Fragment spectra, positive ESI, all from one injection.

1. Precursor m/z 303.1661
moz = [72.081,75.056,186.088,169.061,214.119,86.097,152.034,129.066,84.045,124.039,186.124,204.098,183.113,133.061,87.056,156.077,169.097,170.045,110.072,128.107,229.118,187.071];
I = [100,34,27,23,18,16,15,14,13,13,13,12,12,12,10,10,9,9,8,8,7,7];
ion = ["C4H10N+","C2H7N2O+","C7H12N3O3+","C7H9N2O3+","C9H16N3O3+ (C3H7NO2 lost)","C5H12N+","C7H6NO3+","C5H9N2O2+","C4H6NO+","C6H6NO2+","C8H16N3O2+","C7H14N3O4+ (C5H9NO lost)","C9H15N2O2+","C4H9N2O3+","C3H7N2O+","C6H10N3O2+","C8H13N2O2+","C7H8NO4+","C5H8N3+","C7H14NO+","C10H17N2O4+ (C2H6N2O lost)","C7H11N2O4+"]
Result: C12H23N4O5+; most likely C12H22N4O5 as [M+H]+. No structure assigned. It comes off at 107 s.
Possible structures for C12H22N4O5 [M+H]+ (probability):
- Val-Asn-Ala, CC(NC(=O)C(CC(N)=O)NC(=O)C(N)C(C)C)C(=O)O (0.10)
- none of these (0.90)

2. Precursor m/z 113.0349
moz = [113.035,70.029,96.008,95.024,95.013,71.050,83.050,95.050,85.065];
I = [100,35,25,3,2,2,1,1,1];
ion = ["C4H5N2O2+ precursor","C3H4NO+ (HNCO lost)","C4H2NO2+ (NH3 lost)","C4H3N2O+ (H2O lost)","","","","",""]
Result: C4H5N2O2+; most likely C4H4N2O2 as [M+H]+. No structure assigned. It comes off at 138 s.
Possible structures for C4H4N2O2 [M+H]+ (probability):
- Uracil, O=c1cc[nH]c(=O)[nH]1 (0.17)
- 4-iminooxazin-3-one, N=c1cco[nH]c1=O (0.05)
- none of these (0.78)

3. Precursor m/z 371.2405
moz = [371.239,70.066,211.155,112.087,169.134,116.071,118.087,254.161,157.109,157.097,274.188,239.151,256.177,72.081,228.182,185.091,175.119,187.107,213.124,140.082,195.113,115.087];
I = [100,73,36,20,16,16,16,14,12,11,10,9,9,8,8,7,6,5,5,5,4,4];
ion = ["C16H31N6O4+ precursor","C4H8N+","C10H19N4O+","C5H10N3+","C9H17N2O+","C5H10NO2+","C5H12NO2+","C11H20N5O2+","C6H13N4O+","C7H13N2O2+","C11H24N5O3+ (C5H7NO lost)","C11H19N4O2+","C11H22N5O2+","C4H10N+","C10H22N5O+","","C6H15N4O2+","C8H15N2O3+","C10H17N2O3+","C6H10N3O+","C10H15N2O2+","C5H11N2O+"]
Result: C16H31N6O4+; most likely C16H30N6O4 as [M+H]+. No structure assigned. It comes off at 134 s.
Possible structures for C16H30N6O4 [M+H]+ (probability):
- Arg-Val-Pro, CC(C)C(NC(=O)C(N)CCCN=C(N)N)C(=O)N1CCCC1C(=O)O (0.56)
- none of these (0.44)

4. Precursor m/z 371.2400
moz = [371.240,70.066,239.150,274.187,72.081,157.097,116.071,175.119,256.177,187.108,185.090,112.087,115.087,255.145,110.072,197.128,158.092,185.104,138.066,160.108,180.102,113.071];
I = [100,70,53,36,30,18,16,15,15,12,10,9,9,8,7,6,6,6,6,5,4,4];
ion = ["C16H31N6O4+ precursor","C4H8N+","C11H19N4O2+","C11H24N5O3+ (C5H7NO lost)","C4H10N+","C7H13N2O2+","C5H10NO2+","C6H15N4O2+","C11H22N5O2+","C8H15N2O3+","","C5H10N3+","C5H11N2O+","C11H19N4O3+","C5H8N3+","C10H17N2O2+","C6H12N3O2+","C7H13N4O2+","C6H8N3O+","C6H14N3O2+","C10H14NO2+","C5H9N2O+"]
Result: C16H31N6O4+; most likely C16H30N6O4 as [M+H]+. No structure assigned. It comes off at 108 s.

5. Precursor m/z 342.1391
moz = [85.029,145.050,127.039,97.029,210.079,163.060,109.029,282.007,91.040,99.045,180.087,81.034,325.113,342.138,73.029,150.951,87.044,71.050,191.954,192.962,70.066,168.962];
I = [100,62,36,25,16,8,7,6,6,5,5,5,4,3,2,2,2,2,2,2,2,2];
ion = ["C4H5O2+","C6H9O4+","C6H7O3+","C5H5O2+","","C6H11O5+","C6H5O2+","","C3H7O3+","C5H7O2+","C6H14NO5+","C5H5O+","","C12H24NO10+ precursor","","","","","","","",""]
Result: C12H24NO10+; most likely C12H20O10 as [M+NH4]+. No structure assigned. It comes off at 97 s.
Possible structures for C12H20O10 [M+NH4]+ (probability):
- bis-fructose 2',1:2,1'-dianhydride, OCC1OC2(COC3(CO2)OC(CO)C(O)C3O)C(O)C1O (0.11)
- OCC1OC(O)C(O)C(O)C1OC1OC2COC(C2O)C1O (0.10)
- OCC1OC2OCC3(OCC(O)C(O)C3O)OC2C(O)C1O (0.10)
- OCC1OC2OC3C(OC(CO)C(O)C3O)OC2C(O)C1O (0.10)
- OCC1OC2OCC3(OC(CO)C(O)C3O)OC2C(O)C1O (0.09)
- none of these (0.50)

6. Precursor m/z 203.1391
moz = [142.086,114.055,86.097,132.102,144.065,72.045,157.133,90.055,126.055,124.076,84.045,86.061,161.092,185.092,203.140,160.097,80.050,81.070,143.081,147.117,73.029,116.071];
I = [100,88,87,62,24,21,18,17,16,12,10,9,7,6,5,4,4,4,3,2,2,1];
ion = ["C7H12NO2+ (C2H7NO lost)","C5H8NO2+ (C4H11NO lost)","C5H12N+","C6H14NO2+ (C3H5NO lost)","C6H10NO3+ (C3H9N lost)","C3H6NO+","C8H17N2O+ (CH2O2 lost)","C3H8NO2+","C6H8NO2+ (C3H11NO lost)","C7H10NO+ (C2H9NO2 lost)","C4H6NO+","C4H8NO+","C6H13N2O3+ (C3H6 lost)","","C9H19N2O3+ precursor","","","","","","",""]
Result: C9H19N2O3+; most likely C9H18N2O3 as [M+H]+. No structure assigned. It comes off at 177 s.

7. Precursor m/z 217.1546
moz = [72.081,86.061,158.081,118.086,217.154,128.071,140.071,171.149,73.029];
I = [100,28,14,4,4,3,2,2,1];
ion = ["C4H10N+","C4H8NO+","C7H12NO3+ (C3H9N lost)","","C10H21N2O3+ precursor","","","",""]
Result: C10H21N2O3+; most likely C10H20N2O3 as [M+H]+. No structure assigned. It comes off at 143 s.

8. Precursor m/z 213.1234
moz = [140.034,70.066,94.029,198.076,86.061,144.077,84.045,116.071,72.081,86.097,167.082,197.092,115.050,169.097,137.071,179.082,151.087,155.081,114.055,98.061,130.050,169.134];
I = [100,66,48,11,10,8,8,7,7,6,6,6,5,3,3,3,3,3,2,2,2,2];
ion = ["C6H6NO3+ (C4H11N lost)","C4H8N+","C5H4NO+","","C4H8NO+","","C4H6NO+","C5H10NO2+ (C5H7NO lost)","C4H10N+","C5H12N+","C8H11N2O2+ (C2H6O lost)","C9H13N2O3+ (CH4 lost)","C4H7N2O2+ (C6H10O lost)","","","","","","","","",""]
Result: C10H17N2O3+; most likely C10H16N2O3 as [M+H]+. No structure assigned. It comes off at 127 s.
Possible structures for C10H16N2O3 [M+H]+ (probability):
- Pro-Pro, O=C(O)C1CCCN1C(=O)C1CCCN1 (0.22)
- none of these (0.78)

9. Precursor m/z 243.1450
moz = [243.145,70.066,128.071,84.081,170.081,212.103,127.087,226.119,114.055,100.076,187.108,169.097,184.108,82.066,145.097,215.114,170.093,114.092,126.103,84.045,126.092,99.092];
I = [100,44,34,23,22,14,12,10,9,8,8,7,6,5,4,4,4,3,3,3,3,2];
ion = ["C10H19N4O3+ precursor","C4H8N+","C6H10NO2+","C5H10N+","C8H12NO3+ (C2H7N3 lost)","C9H14N3O3+ (CH5N lost)","C6H11N2O+","C10H16N3O3+ (NH3 lost)","C5H8NO2+","C5H10NO+","C8H15N2O3+ (C2H4N2 lost)","C8H13N2O2+ (C2H6N2O lost)","C8H14N3O2+ (C2H5NO lost)","C5H8N+","C6H13N2O2+ (C4H6N2O lost)","C8H15N4O3+ (C2H4 lost)","C7H12N3O2+ (C3H7NO lost)","C6H12NO+","C6H12N3+","C4H6NO+","C7H12NO+","C5H11N2+"]
Result: Tentative composition C10H19N4O3+. It comes off at 138 s.

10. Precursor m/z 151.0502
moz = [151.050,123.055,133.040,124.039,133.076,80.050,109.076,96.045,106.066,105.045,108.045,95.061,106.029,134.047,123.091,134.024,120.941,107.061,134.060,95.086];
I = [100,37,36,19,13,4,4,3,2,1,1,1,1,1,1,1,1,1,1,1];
ion = ["C7H7N2O2+ precursor","C6H7N2O+ (CO lost)","C7H5N2O+ (H2O lost)","C6H6NO2+ (HCN lost)","","C5H6N+ (C2HNO2 lost)","","C5H6NO+ (C2HNO lost)","","","","","","","","","","","",""]
Result: C7H7N2O2+; most likely C7H6N2O2 as [M+H]+. No structure assigned. It comes off at 121 s.

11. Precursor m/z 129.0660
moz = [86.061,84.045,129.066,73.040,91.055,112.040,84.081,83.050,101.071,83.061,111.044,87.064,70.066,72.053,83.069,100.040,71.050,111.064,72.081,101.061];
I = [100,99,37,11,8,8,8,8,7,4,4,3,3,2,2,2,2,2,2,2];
ion = ["C4H8NO+ (HNCO lost)","C4H6NO+ (CH3NO lost)","C5H9N2O2+ precursor","C2H5N2O+ (C3H4O lost)","","C5H6NO2+ (NH3 lost)","","","C4H9N2O+ (CO lost)","C4H7N2+ (CH2O2 lost)","","","","","","","","","",""]
Result: The ion is C5H9N2O2+. It comes off at 145 s.
Possible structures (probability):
- 5,6-dihydro thymine, CC1CNC(=O)NC1=O as [M+H]+ (0.46)
- 2-methyl-2,5-dihydropyrazine-3,6-diol, CC1NC(=O)CNC1=O as [M+H]+ (0.04)
- beta-Ureidoisobutyric acid, CC(CNC(N)=O)C(=O)O as [M+H-H2O]+ (0.03)
- none of these (0.47)

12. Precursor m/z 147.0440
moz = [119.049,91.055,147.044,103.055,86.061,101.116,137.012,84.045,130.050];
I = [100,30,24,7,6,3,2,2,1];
ion = ["C8H7O+ (CO lost)","C7H7+ (C2O2 lost)","C9H7O2+ precursor","C8H7+ (CO2 lost)","","","","",""]
Result: The ion is C9H7O2+. It comes off at 124 s.

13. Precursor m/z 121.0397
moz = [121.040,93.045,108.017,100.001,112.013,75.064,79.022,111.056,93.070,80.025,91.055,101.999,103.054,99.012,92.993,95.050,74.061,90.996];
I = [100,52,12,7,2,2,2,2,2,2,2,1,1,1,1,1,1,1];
ion = ["C6H5N2O+ precursor","C5H5N2+ (CO lost)","","","","","","","","","","","","","","","",""]
Result: C6H5N2O+; most likely C6H4N2O as [M+H]+. No structure assigned. It comes off at 90 s.

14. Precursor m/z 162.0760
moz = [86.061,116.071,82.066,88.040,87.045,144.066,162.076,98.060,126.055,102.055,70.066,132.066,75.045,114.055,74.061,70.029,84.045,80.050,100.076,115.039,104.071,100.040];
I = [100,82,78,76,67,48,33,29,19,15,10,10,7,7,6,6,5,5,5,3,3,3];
ion = ["C4H8NO+ (C2H4O3 lost)","C5H10NO2+ (CH2O2 lost)","C5H8N+ (CH4O4 lost)","C3H6NO2+ (C3H6O2 lost)","C4H7O2+ (C2H5NO2 lost)","C6H10NO3+ (H2O lost)","C6H12NO4+ precursor","C5H8NO+ (CH2O2 + H2O lost)","C6H8NO2+ (2 H2O lost)","C4H8NO2+ (C2H4O2 lost)","C4H8N+ (C2H4O4 lost)","C5H10NO3+ (CH2O lost)","C3H7O2+ (C3H5NO2 lost)","C5H8NO2+ (CH4O2 lost)","C3H8NO+ (C3H4O3 lost)","C3H4NO+ (C3H8O3 lost)","C4H6NO+ (C2H6O3 lost)","C5H6N+ (CH6O4 lost)","C5H10NO+ (CH2O3 lost)","","",""]
Result: The ion is C6H12NO4+. It comes off at 165 s.

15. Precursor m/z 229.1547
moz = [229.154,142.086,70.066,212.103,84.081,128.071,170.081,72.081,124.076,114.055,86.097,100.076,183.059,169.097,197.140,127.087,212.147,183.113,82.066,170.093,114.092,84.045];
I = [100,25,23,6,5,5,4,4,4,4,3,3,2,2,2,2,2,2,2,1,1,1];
ion = ["C11H21N2O3+ precursor","C7H12NO2+ (C4H9NO lost)","C4H8N+","","C5H10N+","C6H10NO2+","C8H12NO3+ (C3H9N lost)","C4H10N+","C7H10NO+","C5H8NO2+","C5H12N+","C5H10NO+","","C8H13N2O2+ (C3H8O lost)","","C6H11N2O+","","C9H15N2O2+ (C2H6O lost)","C5H8N+","","C6H12NO+","C4H6NO+"]
Result: The ion is C11H21N2O3+. Possibly formed in the source. It comes off at 142 s.

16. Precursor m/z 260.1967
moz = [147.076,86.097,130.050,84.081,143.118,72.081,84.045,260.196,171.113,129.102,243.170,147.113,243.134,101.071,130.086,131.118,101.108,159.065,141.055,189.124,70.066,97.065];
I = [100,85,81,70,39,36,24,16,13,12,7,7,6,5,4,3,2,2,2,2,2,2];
ion = ["C5H11N2O3+","C5H12N+","C5H8NO3+","C5H10N+","C7H15N2O+","C4H10N+","C4H6NO+","C12H26N3O3+ precursor","C8H15N2O2+ (C4H11NO lost)","C6H13N2O+","C12H23N2O3+ (NH3 lost)","C6H15N2O2+","","C4H9N2O+","C6H12NO2+","","","","","","",""]
Result: C12H26N3O3+; most likely C12H25N3O3 as [M+H]+. No structure assigned. It comes off at 104 s.

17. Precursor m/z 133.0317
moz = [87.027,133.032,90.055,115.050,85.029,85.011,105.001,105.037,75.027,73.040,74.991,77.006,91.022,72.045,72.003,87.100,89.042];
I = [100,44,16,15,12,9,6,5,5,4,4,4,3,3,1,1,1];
ion = ["C4H7S+ (CH2O2 lost)","C5H9O2S+ precursor","","","C4H5O2+ (CH4S lost)","C4H5S+ (CH4O2 lost)","C3H5O2S+ (C2H4 lost)","C4H9OS+ (CO lost)","C3H7S+ (C2H2O2 lost)","","","","","","","",""]
Result: C5H9O2S+; most likely C5H8O2S as [M+H]+. No structure assigned. It comes off at 89 s.
Possible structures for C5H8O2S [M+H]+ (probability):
- 3-methylsulfanyloxolan-2-one, CSC1CCOC1=O (0.49)
- C=CCOC(=O)SC (in silico) (0.04)
- none of these (0.47)

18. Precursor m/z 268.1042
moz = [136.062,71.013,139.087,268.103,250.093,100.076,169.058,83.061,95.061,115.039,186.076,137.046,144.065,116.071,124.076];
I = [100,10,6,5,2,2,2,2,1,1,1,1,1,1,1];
ion = ["C5H6N5+","C3H3O2+","C7H11N2O+","C10H14N5O4+ precursor","","","","","","","","","","",""]
Result: C10H14N5O4+; most likely C10H13N5O4 as [M+H]+. No structure assigned. It comes off at 109 s.
Possible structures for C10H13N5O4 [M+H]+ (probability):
- Adenosine, Nc1ncnc2c1ncn2C1OC(CO)C(O)C1O (0.36)
- 5-[(6-aminopurin-9-yl)methyl]oxolane-2,3,4-triol, Nc1ncnc2c1ncn2CC1OC(O)C(O)C1O (0.04)
- none of these (0.60)

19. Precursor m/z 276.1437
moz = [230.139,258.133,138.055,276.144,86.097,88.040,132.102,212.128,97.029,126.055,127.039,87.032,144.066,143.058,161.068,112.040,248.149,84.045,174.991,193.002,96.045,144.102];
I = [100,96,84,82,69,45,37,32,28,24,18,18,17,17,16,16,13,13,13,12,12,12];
ion = ["C11H20NO4+ (CH2O2 lost)","C12H20NO5+ (H2O lost)","C7H8NO2+","C12H22NO6+ precursor","C5H12N+","C3H6NO2+","C6H14NO2+","C11H18NO3+ (CH2O2 + H2O lost)","C5H5O2+","C6H8NO2+","C6H7O3+","","C6H10NO3+","","","C5H6NO2+","C11H22NO5+ (CO lost)","C4H6NO+","","","C5H6NO+","C7H14NO2+"]
Result: The ion is C12H22NO6+. It comes off at 136 s.

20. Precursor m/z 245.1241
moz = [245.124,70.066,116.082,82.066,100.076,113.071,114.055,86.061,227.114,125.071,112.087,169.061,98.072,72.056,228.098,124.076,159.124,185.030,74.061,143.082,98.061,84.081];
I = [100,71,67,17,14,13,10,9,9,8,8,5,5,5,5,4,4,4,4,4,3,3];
ion = ["C9H17N4O4+ precursor","C4H8N+","C4H10N3O+","C5H8N+","C5H10NO+","C5H9N2O+","C5H8NO2+","C4H8NO+","C9H15N4O3+ (H2O lost)","C6H9N2O+","C5H10N3+","C7H9N2O3+ (C2H8N2O lost)","C4H8N3+","","C9H14N3O4+ (NH3 lost)","C7H10NO+","C6H15N4O+ (C3H2O3 lost)","","C3H8NO+","C6H11N2O2+","C5H8NO+","C5H10N+"]
Result: The ion is C9H17N4O4+. It comes off at 87 s.
Possible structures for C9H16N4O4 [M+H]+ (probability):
- N=C(N)NCCC(O)C(C(=O)O)N1CCC1=O (0.11)
- none of these (0.89)

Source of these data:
Sample origin: Streptomyces scabies
Mass spectrometer: Q Exactive
Genotype: knockout
Extract: methanol
Medium: MYM
Study: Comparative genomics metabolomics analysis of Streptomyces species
Tags: Clavulanic acid, Streptomyces, Microbial metabolomics
